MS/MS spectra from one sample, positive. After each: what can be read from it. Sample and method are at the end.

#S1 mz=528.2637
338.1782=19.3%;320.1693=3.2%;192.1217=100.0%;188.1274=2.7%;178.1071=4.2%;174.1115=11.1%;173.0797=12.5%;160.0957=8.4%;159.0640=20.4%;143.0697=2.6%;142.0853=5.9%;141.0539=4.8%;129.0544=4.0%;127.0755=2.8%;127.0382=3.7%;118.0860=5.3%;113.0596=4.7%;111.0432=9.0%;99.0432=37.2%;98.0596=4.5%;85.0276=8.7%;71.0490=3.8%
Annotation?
C22H42NO13+; most likely C22H41NO13 as [M+H]+. No structure assigned. RT = 0.9 min.
Peaks: 338.1782 = C14H28NO8+; 192.1217 = C8H18NO4+; 178.1071 = C7H16NO4+; 174.1115 = C8H16NO3+; 173.0797 = C8H13O4+; 160.0957 = C7H14NO3+; 159.0640 = C7H11O4+; 142.0853 = C7H12NO2+; 141.0539 = C7H9O3+; 118.0860 = C5H12NO2+; 113.0596 = C6H9O2+; 111.0432 = C6H7O2+; 99.0432 = C5H7O2+; 98.0596 = C5H8NO+; 85.0276 = C4H5O2+

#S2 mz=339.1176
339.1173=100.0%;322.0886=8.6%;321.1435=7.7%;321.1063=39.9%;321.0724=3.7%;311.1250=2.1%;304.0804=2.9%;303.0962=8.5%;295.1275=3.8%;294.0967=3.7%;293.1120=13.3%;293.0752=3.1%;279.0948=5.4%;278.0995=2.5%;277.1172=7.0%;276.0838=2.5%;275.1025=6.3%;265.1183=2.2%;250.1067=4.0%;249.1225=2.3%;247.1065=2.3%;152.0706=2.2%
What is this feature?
C15H19N2O7+; most likely C15H18N2O7 as [M+H]+. No structure assigned. RT = 1.2 min.
Peaks: 339.1173 = C15H19N2O7+ (precursor); 321.1063 = C15H17N2O6+ (loss of H2O); 304.0804 = C15H14NO6+ (loss of H2O + NH3); 303.0962 = C15H15N2O5+ (loss of 2 H2O); 295.1275 = C14H19N2O5+ (loss of CO2); 293.1120 = C14H17N2O5+ (loss of CH2O2); 293.0752 = C13H13N2O6+ (loss of C2H6O); 279.0948 = C13H15N2O5+ (loss of C2H4O2); 278.0995 = C14H16NO5+ (loss of CH3NO2); 277.1172 = C14H17N2O4+ (loss of CH2O3); 250.1067 = C13H16NO4+ (loss of C2H3NO3); 249.1225 = C13H17N2O3+ (loss of C2H2O4); 247.1065 = C13H15N2O3+ (loss of C2H4O4); 152.0706 = C8H10NO2+

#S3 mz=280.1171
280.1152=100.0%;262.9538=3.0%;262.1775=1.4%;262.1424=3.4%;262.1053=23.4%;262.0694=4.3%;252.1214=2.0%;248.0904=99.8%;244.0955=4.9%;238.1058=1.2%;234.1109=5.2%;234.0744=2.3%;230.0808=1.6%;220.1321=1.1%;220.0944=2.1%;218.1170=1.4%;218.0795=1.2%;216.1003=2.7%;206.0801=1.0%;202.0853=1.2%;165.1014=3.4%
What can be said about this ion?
Composition C14H18NO5+; not identified further. RT = 2.5 min.
Peaks: 280.1152 = C14H18NO5+ (precursor); 262.1053 = C14H16NO4+ (loss of H2O); 248.0904 = C13H14NO4+ (loss of CH4O); 244.0955 = C14H14NO3+ (loss of 2 H2O); 234.1109 = C13H16NO3+ (loss of CH2O2)

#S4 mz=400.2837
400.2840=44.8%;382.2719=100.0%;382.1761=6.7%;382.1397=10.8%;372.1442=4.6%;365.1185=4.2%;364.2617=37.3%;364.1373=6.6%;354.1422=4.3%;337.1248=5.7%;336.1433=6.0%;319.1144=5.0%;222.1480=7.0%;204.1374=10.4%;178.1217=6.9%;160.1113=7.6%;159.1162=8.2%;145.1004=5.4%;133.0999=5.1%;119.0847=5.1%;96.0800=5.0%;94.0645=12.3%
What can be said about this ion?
C25H38NO3+; most likely C25H37NO3 as [M+H]+. No structure assigned. RT = 3.6 min.
Peaks: 400.2840 = C25H38NO3+ (precursor); 382.2719 = C25H36NO2+ (loss of H2O); 364.2617 = C25H34NO+ (loss of 2 H2O); 222.1480 = C13H20NO2+; 204.1374 = C13H18NO+; 178.1217 = C11H16NO+; 160.1113 = C11H14N+; 159.1162 = C12H15+; 145.1004 = C11H13+; 133.0999 = C10H13+; 119.0847 = C9H11+; 96.0800 = C6H10N+; 94.0645 = C6H8N+

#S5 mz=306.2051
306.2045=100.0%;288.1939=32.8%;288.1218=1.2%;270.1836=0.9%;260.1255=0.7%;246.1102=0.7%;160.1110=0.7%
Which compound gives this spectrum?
C18H28NO3+; most likely C18H27NO3 as [M+H]+. No structure assigned. RT = 4.8 min.
Peaks: 306.2045 = C18H28NO3+ (precursor); 288.1939 = C18H26NO2+ (loss of H2O)
Candidates for C18H27NO3 [M+H]+, with the chance of each: Preubetain E, CN1C(CCCCCC(=O)O)CC(O)C1Cc1ccccc1, p=0.10; CCCCCC(O)C=CCNC(Cc1ccccc1)C(=O)O, p=0.03; CC(CCC(=O)O)C1CCC2C3CCC(=O)NC3=CCC12C, p=0.03; other, p=0.84

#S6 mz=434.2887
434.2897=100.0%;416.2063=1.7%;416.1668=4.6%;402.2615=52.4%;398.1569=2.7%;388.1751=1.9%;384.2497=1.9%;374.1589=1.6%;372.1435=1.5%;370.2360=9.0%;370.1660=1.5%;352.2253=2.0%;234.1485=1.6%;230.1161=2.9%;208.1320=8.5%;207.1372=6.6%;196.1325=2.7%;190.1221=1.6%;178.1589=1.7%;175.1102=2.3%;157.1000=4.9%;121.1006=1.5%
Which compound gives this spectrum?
C25H40NO5+; most likely C25H39NO5 as [M+H]+. No structure assigned. RT = 5.1 min.
Peaks: 434.2897 = C25H40NO5+ (precursor); 402.2615 = C24H36NO4+ (loss of CH4O); 370.2360 = C23H32NO3+ (loss of C2H8O2); 230.1161 = C14H16NO2+; 208.1320 = C12H18NO2+; 207.1372 = C13H19O2+; 196.1325 = C11H18NO2+; 175.1102 = C12H15O+; 157.1000 = C12H13+

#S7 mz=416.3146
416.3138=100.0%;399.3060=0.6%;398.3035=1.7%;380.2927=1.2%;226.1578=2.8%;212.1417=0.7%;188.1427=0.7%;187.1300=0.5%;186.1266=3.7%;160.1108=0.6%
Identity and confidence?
Composition C26H42NO3+; not identified further. RT = 5.3 min.
Peaks: 416.3138 = C26H42NO3+ (precursor); 398.3035 = C26H40NO2+ (loss of H2O); 380.2927 = C26H38NO+ (loss of 2 H2O); 226.1578 = C16H20N+; 212.1417 = C15H18N+; 188.1427 = C13H18N+; 186.1266 = C13H16N+; 160.1108 = C11H14N+

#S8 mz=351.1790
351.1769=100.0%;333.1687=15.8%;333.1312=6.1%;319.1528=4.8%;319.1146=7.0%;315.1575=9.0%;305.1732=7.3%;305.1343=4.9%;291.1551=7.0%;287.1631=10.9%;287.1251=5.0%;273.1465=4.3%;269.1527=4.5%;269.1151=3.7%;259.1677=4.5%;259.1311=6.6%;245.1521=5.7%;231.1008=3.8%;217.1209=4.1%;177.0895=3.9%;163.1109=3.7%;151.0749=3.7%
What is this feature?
Composition C19H27O6+; not identified further. RT = 5.8 min.
Peaks: 351.1769 = C19H27O6+ (precursor); 333.1687 = C19H25O5+ (loss of H2O); 319.1528 = C18H23O5+ (loss of CH4O); 315.1575 = C19H23O4+ (loss of 2 H2O); 305.1732 = C18H25O4+ (loss of CH2O2); 287.1631 = C18H23O3+ (loss of CH2O2 + H2O); 287.1251 = C17H19O4+ (loss of C2H8O2); 273.1465 = C17H21O3+ (loss of C2H6O3); 269.1527 = C18H21O2+ (loss of CH6O4); 269.1151 = C17H17O3+ (loss of C2H10O3); 259.1677 = C17H23O2+ (loss of C2H4O4); 259.1311 = C16H19O3+ (loss of C3H8O3); 245.1521 = C16H21O2+; 231.1008 = C14H15O3+; 217.1209 = C14H17O2+; 177.0895 = C11H13O2+; 163.1109 = C11H15O+; 151.0749 = C9H11O2+

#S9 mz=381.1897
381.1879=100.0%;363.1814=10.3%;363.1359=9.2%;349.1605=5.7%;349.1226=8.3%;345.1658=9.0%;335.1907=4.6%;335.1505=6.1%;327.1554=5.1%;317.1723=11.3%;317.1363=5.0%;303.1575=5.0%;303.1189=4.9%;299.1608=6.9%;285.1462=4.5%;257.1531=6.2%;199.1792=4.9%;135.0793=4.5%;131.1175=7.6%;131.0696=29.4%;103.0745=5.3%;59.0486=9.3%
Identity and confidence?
C20H29O7+; most likely C20H28O7 as [M+H]+. No structure assigned. RT = 5.8 min.
Peaks: 381.1879 = C20H29O7+ (precursor); 317.1723 = C19H25O4+ (loss of CH2O2 + H2O); 317.1363 = C18H21O5+ (loss of C2H8O2); 303.1575 = C18H23O4+ (loss of C2H6O3); 285.1462 = C18H21O3+ (loss of C2H8O4); 135.0793 = C9H11O+; 131.0696 = C6H11O3+; 103.0745 = C5H11O2+; 59.0486 = C3H7O+
Candidates for C20H28O7 [M+H]+, with the chance of each: Chaparrin, CC1=CC(O)C(O)C2(C)C1CC1OC(=O)CC3C(C)C(O)C4(O)OCC13C42, p=0.38; other, p=0.62

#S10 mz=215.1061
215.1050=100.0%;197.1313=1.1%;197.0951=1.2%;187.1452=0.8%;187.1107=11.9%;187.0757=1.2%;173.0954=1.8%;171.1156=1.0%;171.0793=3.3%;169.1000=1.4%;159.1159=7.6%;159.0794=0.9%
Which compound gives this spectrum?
Composition C14H15O2+; not identified further. RT = 6.5 min.
Peaks: 215.1050 = C14H15O2+ (precursor); 197.0951 = C14H13O+ (loss of H2O); 187.1107 = C13H15O+ (loss of CO); 173.0954 = C12H13O+ (loss of C2H2O); 171.1156 = C13H15+ (loss of CO2); 171.0793 = C12H11O+ (loss of C2H4O); 169.1000 = C13H13+ (loss of CH2O2); 159.1159 = C12H15+ (loss of C2O2); 159.0794 = C11H11O+ (loss of C3H4O)

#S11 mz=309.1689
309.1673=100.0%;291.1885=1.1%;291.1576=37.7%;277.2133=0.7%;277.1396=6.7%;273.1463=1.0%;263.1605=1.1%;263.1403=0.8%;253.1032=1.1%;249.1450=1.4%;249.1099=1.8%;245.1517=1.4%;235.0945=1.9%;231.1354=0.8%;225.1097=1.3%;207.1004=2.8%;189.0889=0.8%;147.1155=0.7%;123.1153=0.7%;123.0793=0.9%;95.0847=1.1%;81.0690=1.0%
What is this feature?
C17H25O5+; most likely C17H24O5 as [M+H]+. No structure assigned. RT = 8.0 min.
Peaks: 309.1673 = C17H25O5+ (precursor); 291.1576 = C17H23O4+ (loss of H2O); 249.1099 = C14H17O4+ (loss of C3H8O); 235.0945 = C13H15O4+ (loss of C4H10O); 207.1004 = C12H15O3+

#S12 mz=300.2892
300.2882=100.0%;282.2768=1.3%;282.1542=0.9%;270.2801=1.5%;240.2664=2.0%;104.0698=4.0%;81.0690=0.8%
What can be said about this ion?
C18H38NO2+; most likely C18H37NO2 as [M+H]+. No structure assigned. RT = 8.8 min.
Peaks: 300.2882 = C18H38NO2+ (precursor); 282.2768 = C18H36NO+ (loss of H2O); 240.2664 = C16H34N+ (loss of C2H4O2); 104.0698 = C4H10NO2+; 81.0690 = C6H9+

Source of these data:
Source given for the study: environmental samples
MS platform: LTQ Orbitrap Elite
This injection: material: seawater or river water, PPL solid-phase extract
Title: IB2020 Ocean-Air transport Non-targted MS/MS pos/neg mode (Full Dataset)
